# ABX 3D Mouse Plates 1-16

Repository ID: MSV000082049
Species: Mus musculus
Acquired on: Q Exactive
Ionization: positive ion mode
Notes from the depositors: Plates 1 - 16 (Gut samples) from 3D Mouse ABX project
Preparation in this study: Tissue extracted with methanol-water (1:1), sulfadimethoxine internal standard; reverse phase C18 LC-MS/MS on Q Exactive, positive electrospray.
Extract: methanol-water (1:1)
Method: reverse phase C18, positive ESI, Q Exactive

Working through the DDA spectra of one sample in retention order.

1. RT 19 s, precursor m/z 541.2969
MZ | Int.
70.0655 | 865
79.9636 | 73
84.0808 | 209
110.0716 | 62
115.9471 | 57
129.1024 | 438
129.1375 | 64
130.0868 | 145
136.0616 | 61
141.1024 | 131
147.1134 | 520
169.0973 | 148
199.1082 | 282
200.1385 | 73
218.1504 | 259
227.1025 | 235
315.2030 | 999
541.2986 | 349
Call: Peaks explained: 315.2030 C14H27N4O4+, 218.1504 C9H20N3O3+, 199.1082 C9H15N2O3+, 147.1134 C6H15N2O2+, 129.1024 C6H13N2O+, 70.0655 C4H8N+. C24H41N6O8+; most likely C24H40N6O8 as [M+H]+. No structure assigned. Likely class: Polypeptides.
Structure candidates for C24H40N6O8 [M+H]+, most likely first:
  CC(NC(=O)C1CCCN1C(=O)C(CCC(=O)O)NC(=O)C1CCCN1)C(=O)NC(CCCCN)C(=O)O (in silico): 22%
  not listed: 78%

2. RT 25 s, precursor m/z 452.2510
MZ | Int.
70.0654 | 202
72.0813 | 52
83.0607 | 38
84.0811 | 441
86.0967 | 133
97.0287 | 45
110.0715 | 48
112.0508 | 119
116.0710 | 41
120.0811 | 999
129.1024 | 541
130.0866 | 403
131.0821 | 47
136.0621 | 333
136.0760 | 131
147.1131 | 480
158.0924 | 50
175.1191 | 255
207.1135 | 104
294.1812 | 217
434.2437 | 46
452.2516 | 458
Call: Fragment formulas: 129.1024 C6H13N2O+, 120.0811 C8H10N+. C21H34N5O6+; most likely C21H33N5O6 as [M+H]+. No structure assigned. Likely class: Polypeptides.
Structure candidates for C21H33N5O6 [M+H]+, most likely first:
  CC(N)C(=O)NC(CO)C(=O)NC(Cc1ccccc1)C(=O)NC(CCCCN)C(=O)O (in silico): 15%
  CC(NC(=O)C(N)CO)C(=O)NC(Cc1ccccc1)C(=O)NC(CCCCN)C(=O)O (in silico): 3%
  not listed: 82%

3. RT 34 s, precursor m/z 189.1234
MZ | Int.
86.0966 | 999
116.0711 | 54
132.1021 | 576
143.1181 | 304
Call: Peaks explained: 143.1181 C7H15N2O+, 132.1021 C6H14NO2+, 116.0711 C5H10NO2+, 86.0966 C5H12N+. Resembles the [M+H]+ spectrum of Gly-Val (CC(C)C(NC(=O)CN)C(=O)O, m/z 175.1077); the precursor differs by +CH2. Ion C8H17N2O3+, neutral C8H16N2O3. Likely change: one more CH2 (methylated form or homolog).

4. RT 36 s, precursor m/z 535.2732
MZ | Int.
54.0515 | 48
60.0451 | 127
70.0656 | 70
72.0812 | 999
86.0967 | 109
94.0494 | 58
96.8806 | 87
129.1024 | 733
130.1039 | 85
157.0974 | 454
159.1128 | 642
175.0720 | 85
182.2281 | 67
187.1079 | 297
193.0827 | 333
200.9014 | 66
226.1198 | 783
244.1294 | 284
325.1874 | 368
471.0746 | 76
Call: Main product ions: 325.1874 C15H25N4O4+, 226.1198 C10H16N3O3+, 159.1128 C7H15N2O2+, 157.0974 C7H13N2O2+, 129.1024 C6H13N2O+, 72.0812 C4H10N+. C21H39N6O10+; most likely C21H38N6O10 as [M+H]+. No structure assigned. Likely class: Polypeptides.

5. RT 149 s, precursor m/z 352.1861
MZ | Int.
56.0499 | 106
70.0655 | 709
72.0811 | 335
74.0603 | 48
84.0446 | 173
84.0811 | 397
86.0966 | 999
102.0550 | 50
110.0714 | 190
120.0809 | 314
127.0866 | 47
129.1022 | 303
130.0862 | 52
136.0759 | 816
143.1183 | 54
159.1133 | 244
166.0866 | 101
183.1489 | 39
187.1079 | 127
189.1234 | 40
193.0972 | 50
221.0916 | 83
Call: Main product ions: 136.0759 C8H10NO+, 86.0966 C5H12N+, 84.0811 C5H10N+, 70.0655 C4H8N+. C17H26N3O5+; most likely C17H25N3O5 as [M+H]+. No structure assigned.

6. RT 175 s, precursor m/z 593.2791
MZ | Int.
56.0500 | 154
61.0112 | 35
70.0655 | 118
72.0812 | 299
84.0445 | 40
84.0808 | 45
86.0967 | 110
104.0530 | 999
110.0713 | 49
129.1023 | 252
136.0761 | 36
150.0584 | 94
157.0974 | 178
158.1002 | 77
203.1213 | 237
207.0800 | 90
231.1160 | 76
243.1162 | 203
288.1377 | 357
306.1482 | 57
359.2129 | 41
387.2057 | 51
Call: Main product ions: 203.1213 C9H19N2OS+, 129.1023 C6H13N2O+, 104.0530 C4H10NS+, 72.0812 C4H10N+. C24H45N6O7S2+; most likely C24H44N6O7S2 as [M+H]+. No structure assigned.

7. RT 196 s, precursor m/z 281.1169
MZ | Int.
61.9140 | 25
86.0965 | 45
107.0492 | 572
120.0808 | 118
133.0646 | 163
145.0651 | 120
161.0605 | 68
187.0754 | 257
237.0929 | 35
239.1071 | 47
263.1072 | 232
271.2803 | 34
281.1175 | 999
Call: Peaks explained: 187.0754 C12H11O2+, 107.0492 C7H7O+. Precursor ion composition C18H17O3+; no structure assigned.

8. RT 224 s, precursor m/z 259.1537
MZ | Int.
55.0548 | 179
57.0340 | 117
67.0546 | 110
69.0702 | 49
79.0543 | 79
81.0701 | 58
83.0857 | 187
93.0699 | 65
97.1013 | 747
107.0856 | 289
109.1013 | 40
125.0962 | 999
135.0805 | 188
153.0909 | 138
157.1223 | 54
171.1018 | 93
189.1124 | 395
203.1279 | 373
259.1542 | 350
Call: Peaks explained: 203.1279 C10H19O4+, 189.1124 C9H17O4+, 135.0805 C9H11O+, 125.0962 C8H13O+, 107.0856 C8H11+, 97.1013 C7H13+. C13H23O5+; most likely C13H22O5 as [M+H]+. No structure assigned. Likely class: Fatty Acyls.
Structure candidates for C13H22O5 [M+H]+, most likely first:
  COC(=O)CCCCCCCC(=O)OCC1CO1 (in silico): 5%
  9-[(3-methyloxiran-2-yl)methoxy]-9-oxononanoic acid, CC1OC1COC(=O)CCCCCCCC(=O)O: 4%
  10-(oxiran-2-ylmethoxy)-10-oxodecanoic acid, O=C(O)CCCCCCCCC(=O)OCC1CO1: 3%
  not listed: 88%

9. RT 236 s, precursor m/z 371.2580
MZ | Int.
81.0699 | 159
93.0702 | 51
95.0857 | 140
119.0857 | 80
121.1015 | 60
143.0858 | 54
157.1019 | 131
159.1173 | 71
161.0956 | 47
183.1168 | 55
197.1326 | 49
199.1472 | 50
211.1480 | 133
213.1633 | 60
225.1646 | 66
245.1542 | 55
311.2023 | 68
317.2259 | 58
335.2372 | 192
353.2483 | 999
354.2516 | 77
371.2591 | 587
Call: Assigned ions: 353.2483 C24H33O2+, 335.2372 C24H31O+. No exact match. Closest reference: Hyodeoxycholic acid, CC(CCC(=O)O)C1CCC2C3CC(O)C4CC(O)CCC4(C)C3CCC12C ([M+H-H2O]+ 375.2894), shifted by -4.0313 (-H4). That gives C24H35O3+. Treat the relationship as a lead only.

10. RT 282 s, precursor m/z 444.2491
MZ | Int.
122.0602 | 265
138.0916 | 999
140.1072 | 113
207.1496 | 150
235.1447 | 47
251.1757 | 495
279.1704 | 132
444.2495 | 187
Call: Formula C24H33N3O5 ([M+H]+), rings plus double bonds: 10. No structure assigned.

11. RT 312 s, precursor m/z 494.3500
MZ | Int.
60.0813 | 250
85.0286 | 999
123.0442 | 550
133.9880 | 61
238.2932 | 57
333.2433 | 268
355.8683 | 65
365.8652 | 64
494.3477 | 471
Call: Peaks explained: 333.2433 C21H33O3+, 123.0442 C7H7O2+, 85.0286 C4H5O2+. C28H48NO6+; most likely C28H47NO6 as [M+H]+. No structure assigned. Likely class: Fatty Acyls.
Structure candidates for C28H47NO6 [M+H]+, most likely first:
  C[N+](C)(C)CC(CC(=O)[O-])OC(=O)CCCCCCCCCCCCCCc1cc(O)cc(O)c1 (in silico): 20%
  not listed: 80%

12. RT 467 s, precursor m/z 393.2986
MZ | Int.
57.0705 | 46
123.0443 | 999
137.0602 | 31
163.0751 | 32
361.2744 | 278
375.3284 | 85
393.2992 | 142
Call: Fragment formulas: 361.2744 C23H37O3+, 123.0443 C7H7O2+. C24H41O4+; most likely C24H40O4 as [M+H]+. No structure assigned.
Structure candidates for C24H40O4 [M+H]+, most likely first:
  COC(=O)CCCCCCCCCCCCCCCCc1cc(O)cc(O)c1 (in silico): 13%
  not listed: 87%

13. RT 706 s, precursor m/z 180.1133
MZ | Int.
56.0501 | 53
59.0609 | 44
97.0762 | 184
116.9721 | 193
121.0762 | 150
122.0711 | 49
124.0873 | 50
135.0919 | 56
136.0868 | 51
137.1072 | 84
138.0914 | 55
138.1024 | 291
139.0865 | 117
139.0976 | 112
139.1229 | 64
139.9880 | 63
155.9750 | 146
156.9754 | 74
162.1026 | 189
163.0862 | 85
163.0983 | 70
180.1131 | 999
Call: Fragments: 162.1026 C9H12N3+, 138.1024 C7H12N3+, 97.0762 C5H9N2+. Composition C9H14N3O+; not identified further.
